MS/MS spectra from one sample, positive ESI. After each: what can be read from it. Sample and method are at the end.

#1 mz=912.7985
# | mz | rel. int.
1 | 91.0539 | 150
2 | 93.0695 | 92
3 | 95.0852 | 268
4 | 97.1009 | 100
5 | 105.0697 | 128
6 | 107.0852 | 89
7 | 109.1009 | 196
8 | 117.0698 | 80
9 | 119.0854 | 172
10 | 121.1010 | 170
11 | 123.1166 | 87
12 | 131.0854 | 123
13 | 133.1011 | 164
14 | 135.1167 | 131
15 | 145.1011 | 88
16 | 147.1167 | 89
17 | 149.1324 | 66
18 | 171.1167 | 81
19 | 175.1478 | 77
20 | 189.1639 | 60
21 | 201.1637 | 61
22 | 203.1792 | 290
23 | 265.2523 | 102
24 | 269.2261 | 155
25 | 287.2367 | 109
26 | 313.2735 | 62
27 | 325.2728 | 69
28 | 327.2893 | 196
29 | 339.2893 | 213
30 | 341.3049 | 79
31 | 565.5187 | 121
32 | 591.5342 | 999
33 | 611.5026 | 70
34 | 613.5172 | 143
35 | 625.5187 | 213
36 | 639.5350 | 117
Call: triacylglycerol; TG 55:5; C58H102O6; [M+NH4]+. Only the total of carbons and double bonds is known. Elutes at 4251 s.
Fragment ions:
639.5350 C42H71O4+
625.5187 C41H69O4+
613.5172 C40H69O4+
611.5026 C40H67O4+
591.5342 C38H71O4+
565.5187 C36H69O4+
341.3049 C21H41O3+
339.2893 C21H39O3+
327.2893 C20H39O3+
325.2728 C20H37O3+
313.2735 C19H37O3+
287.2367 C20H31O+
269.2261 C20H29+
265.2523 C18H33O+
203.1792 C15H23+
201.1637 C15H21+
189.1639 C14H21+
175.1478 C13H19+
171.1167 C13H15+
149.1324 C11H17+
147.1167 C11H15+
145.1011 C11H13+
135.1167 C10H15+
133.1011 C10H13+
131.0854 C10H11+
123.1166 C9H15+
121.1010 C9H13+
119.0854 C9H11+
117.0698 C9H9+
109.1009 C8H13+
107.0852 C8H11+
105.0697 C8H9+
97.1009 C7H13+
95.0852 C7H11+
93.0695 C7H9+
91.0539 C7H7+

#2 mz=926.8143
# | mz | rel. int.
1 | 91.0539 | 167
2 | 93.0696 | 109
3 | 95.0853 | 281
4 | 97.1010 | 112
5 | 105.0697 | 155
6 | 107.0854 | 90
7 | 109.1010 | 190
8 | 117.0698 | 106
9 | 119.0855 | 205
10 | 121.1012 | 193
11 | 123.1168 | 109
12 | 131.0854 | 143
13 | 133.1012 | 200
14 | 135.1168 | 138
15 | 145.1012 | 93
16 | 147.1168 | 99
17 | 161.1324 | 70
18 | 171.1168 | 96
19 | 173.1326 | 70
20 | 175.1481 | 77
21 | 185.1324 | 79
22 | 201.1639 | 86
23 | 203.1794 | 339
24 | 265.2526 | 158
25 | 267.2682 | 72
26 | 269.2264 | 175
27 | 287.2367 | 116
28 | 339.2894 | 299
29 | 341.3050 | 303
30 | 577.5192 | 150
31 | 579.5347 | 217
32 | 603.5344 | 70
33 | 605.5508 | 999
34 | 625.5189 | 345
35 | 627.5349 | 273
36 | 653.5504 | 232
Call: Level 3: TG 56:5 | C59H104O6 | [M+NH4]+. Only the total of carbons and double bonds is known. Elutes at 4270 s.
Fragment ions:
653.5504 C43H73O4+
627.5349 C41H71O4+
625.5189 C41H69O4+
605.5508 C39H73O4+
603.5344 C39H71O4+
579.5347 C37H71O4+
577.5192 C37H69O4+
341.3050 C21H41O3+
339.2894 C21H39O3+
287.2367 C20H31O+
269.2264 C20H29+
267.2682 C18H35O+
265.2526 C18H33O+
203.1794 C15H23+
201.1639 C15H21+
185.1324 C14H17+
175.1481 C13H19+
173.1326 C13H17+
171.1168 C13H15+
161.1324 C12H17+
147.1168 C11H15+
145.1012 C11H13+
135.1168 C10H15+
133.1012 C10H13+
131.0854 C10H11+
123.1168 C9H15+
121.1012 C9H13+
119.0855 C9H11+
117.0698 C9H9+
109.1010 C8H13+
107.0854 C8H11+
105.0697 C8H9+
97.1010 C7H13+
95.0853 C7H11+
93.0696 C7H9+
91.0539 C7H7+

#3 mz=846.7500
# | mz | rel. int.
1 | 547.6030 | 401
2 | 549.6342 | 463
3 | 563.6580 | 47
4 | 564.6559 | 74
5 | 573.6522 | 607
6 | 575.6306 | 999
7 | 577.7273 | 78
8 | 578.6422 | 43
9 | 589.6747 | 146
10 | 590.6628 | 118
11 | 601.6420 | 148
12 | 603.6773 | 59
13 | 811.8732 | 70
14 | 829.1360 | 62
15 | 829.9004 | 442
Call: Unknown. Elutes at 4255 s.

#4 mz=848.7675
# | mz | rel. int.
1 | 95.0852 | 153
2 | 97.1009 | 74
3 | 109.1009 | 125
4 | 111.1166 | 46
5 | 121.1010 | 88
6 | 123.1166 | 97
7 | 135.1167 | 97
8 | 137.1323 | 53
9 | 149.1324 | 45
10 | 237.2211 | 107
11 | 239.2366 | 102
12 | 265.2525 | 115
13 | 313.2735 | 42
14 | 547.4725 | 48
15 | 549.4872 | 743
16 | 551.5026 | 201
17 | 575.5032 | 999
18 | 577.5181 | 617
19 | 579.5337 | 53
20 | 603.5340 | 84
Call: Lipid: TG 50:2 (C53H98O6, [M+NH4]+). Only the total of carbons and double bonds is known. Elutes at 4260 s.
Fragment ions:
603.5340 C39H71O4+
579.5337 C37H71O4+
577.5181 C37H69O4+
575.5032 C37H67O4+
551.5026 C35H67O4+
549.4872 C35H65O4+
547.4725 C35H63O4+
313.2735 C19H37O3+
265.2525 C18H33O+
239.2366 C16H31O+
237.2211 C16H29O+
149.1324 C11H17+
137.1323 C10H17+
135.1167 C10H15+
123.1166 C9H15+
121.1010 C9H13+
111.1166 C8H15+
109.1009 C8H13+
97.1009 C7H13+
95.0852 C7H11+

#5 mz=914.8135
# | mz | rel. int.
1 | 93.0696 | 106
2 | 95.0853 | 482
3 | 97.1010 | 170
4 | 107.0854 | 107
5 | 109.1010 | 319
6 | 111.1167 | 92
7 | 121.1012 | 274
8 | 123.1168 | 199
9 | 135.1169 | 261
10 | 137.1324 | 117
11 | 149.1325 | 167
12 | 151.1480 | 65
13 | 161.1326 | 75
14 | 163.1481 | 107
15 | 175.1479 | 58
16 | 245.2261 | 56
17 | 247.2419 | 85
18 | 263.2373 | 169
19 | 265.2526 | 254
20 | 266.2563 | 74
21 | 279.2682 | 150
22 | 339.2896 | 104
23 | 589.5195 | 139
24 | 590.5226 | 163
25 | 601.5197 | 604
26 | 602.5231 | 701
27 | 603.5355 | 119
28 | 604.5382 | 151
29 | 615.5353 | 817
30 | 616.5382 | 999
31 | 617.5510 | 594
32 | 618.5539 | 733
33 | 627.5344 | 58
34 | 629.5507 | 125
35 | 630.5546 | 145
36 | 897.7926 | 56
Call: Level 3: TG 55:4 | C58H104O6 | [M+NH4]+. Only the total of carbons and double bonds is known. Elutes at 4260 s.
Fragment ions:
897.7926 C58H105O6+ (loss of NH3)
630.5546 C41H74O4+•
629.5507 C41H73O4+
627.5344 C41H71O4+
618.5539 C40H74O4+•
617.5510 C40H73O4+
616.5382 C40H72O4+•
615.5353 C40H71O4+
603.5355 C39H71O4+
602.5231 C39H70O4+•
601.5197 C39H69O4+
589.5195 C38H69O4+
339.2896 C21H39O3+
279.2682 C19H35O+
265.2526 C18H33O+
263.2373 C18H31O+
247.2419 C18H31+
245.2261 C18H29+
175.1479 C13H19+
163.1481 C12H19+
161.1326 C12H17+
151.1480 C11H19+
149.1325 C11H17+
137.1324 C10H17+
135.1169 C10H15+
123.1168 C9H15+
121.1012 C9H13+
111.1167 C8H15+
109.1010 C8H13+
107.0854 C8H11+
97.1010 C7H13+
95.0853 C7H11+
93.0696 C7H9+

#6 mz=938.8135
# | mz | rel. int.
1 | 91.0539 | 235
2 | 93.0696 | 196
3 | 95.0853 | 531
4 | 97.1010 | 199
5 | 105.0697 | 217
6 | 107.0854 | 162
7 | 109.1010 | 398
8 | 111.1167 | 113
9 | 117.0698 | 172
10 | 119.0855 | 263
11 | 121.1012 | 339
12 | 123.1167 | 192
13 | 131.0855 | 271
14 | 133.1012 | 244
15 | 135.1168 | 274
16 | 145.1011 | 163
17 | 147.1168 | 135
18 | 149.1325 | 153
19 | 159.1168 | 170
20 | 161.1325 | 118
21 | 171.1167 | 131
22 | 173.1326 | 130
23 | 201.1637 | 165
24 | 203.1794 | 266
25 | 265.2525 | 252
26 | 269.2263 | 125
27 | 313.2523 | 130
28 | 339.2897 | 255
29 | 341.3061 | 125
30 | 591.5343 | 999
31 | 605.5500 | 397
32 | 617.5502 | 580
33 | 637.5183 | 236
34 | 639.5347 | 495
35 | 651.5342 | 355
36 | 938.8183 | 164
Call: Level 3: TG 57:6 | C60H104O6 | [M+NH4]+. Elutes at 4258 s.
Fragment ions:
938.8183 C60H108NO6+ (precursor)
651.5342 C43H71O4+
639.5347 C42H71O4+
637.5183 C42H69O4+
617.5502 C40H73O4+
605.5500 C39H73O4+
591.5343 C38H71O4+
341.3061 C21H41O3+
339.2897 C21H39O3+
313.2523 C22H33O+
269.2263 C20H29+
265.2525 C18H33O+
203.1794 C15H23+
201.1637 C15H21+
173.1326 C13H17+
171.1167 C13H15+
161.1325 C12H17+
159.1168 C12H15+
149.1325 C11H17+
147.1168 C11H15+
145.1011 C11H13+
135.1168 C10H15+
133.1012 C10H13+
131.0855 C10H11+
123.1167 C9H15+
121.1012 C9H13+
119.0855 C9H11+
117.0698 C9H9+
111.1167 C8H15+
109.1010 C8H13+
107.0854 C8H11+
105.0697 C8H9+
97.1010 C7H13+
95.0853 C7H11+
93.0696 C7H9+
91.0539 C7H7+

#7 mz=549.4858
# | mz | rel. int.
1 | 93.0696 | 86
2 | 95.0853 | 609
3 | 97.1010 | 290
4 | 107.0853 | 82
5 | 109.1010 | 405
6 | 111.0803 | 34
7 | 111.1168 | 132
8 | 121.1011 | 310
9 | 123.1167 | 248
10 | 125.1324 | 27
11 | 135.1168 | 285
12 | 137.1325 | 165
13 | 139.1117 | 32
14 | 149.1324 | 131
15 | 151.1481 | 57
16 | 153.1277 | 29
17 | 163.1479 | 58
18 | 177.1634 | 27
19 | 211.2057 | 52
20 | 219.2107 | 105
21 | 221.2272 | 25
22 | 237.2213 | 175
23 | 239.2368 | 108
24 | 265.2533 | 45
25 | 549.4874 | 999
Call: Ion C35H65O4+, likely [M+H-H2O]+ of C35H66O5; structure open. Class: Glycerolipids. Confidence 0.92. Elutes at 4255 s.
Fragment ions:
549.4874 C35H65O4+ (precursor)
265.2533 C18H33O+
239.2368 C16H31O+
237.2213 C16H29O+
221.2272 C16H29+
219.2107 C16H27+
211.2057 C14H27O+
177.1634 C13H21+
163.1479 C12H19+
153.1277 C10H17O+
151.1481 C11H19+
149.1324 C11H17+
139.1117 C9H15O+
137.1325 C10H17+
135.1168 C10H15+
125.1324 C9H17+
123.1167 C9H15+
121.1011 C9H13+
111.1168 C8H15+
111.0803 C7H11O+
109.1010 C8H13+
107.0853 C8H11+
97.1010 C7H13+
95.0853 C7H11+
93.0696 C7H9+

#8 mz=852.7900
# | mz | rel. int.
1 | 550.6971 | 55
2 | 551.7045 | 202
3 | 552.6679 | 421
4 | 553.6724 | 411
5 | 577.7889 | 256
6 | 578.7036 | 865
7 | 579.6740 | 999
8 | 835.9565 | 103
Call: No confident match or formula. Elutes at 4264 s.

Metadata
Sample origin: Papio anubis
MS platform: LTQ Orbitrap Velos (Thermo Scientific)
Preparation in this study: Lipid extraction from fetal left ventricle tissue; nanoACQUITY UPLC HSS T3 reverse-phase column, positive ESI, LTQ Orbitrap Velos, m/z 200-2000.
Sample: material: fetal cardiac tissue
Dataset: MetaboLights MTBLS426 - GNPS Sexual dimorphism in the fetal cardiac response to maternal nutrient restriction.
